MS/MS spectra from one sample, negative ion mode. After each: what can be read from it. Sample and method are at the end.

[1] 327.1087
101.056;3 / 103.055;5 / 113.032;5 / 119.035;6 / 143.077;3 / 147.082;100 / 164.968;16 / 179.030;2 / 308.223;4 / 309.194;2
Ion formula probably C15H19O8-. Estimated probability 0.75. Observed at 2369 s. Collision energy 35.
Fragment ions: 164.968 = C3HO8-; 147.082 = C10H11O-; 119.035 = C4H7O4-; 103.055 = C8H7-

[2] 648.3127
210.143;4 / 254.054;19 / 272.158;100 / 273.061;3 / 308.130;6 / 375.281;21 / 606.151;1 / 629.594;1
Ion C31H41F3N7O5-; neutral C31H42F3N7O5, RDBE 13; structure open. Observed at 4249 s. Collision energy 35.

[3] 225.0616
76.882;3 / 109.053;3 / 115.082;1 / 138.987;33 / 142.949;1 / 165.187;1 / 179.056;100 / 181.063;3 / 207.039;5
The ion is C7H13O8-. Estimated probability 0.96. Observed at 1291 s. Collision energy 35.
Fragment ions: 179.056 = C6H11O6- (CH2O2 lost)

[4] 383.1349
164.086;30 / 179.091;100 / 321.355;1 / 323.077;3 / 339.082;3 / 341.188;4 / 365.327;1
Formula only (level 4): C20H21FN4OS, [M-H]-. Observed at 2700 s. Collision energy 35.

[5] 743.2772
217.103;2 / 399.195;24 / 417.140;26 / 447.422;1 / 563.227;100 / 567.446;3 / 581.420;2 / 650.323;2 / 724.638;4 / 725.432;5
Ion formula probably C34H47O18-. Estimated probability 0.57. Observed at 2565 s. Collision energy 35.
Fragment ions: 563.227 = C32H35O9-; 417.140 = C18H25O11-; 399.195 = C27H27O3-

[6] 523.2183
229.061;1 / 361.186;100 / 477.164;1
The ion is C26H35O11-. Estimated probability 0.90. Observed at 2524 s. Collision energy 35.
Fragment ions: 361.186 = C17H29O8-

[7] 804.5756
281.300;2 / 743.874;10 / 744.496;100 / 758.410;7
The ion is C43H83NO10P-. Class: Glycerophospholipids. Estimated probability 0.99. Observed at 5924 s. Collision energy 35.
Fragment ions: 744.496 = C40H73O10P-•

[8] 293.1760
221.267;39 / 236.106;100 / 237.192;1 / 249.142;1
The ion is C17H25O4-. Estimated probability 0.94. Observed at 4482 s. Collision energy 35.
Fragment ions: 236.106 = C13H16O4-•

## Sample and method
Listed for the study as a whole: Petroselinum crispum, blank sample
Acquired on: LTQ-FT (Thermo Fisher Scientific)
Run details: cultivar: Paramount; tissue: shoot; organism: Petroselinum crispum; treatment: greenhouse grown, 34S labeled
Project: LC-MS analysis of parsley
Accession: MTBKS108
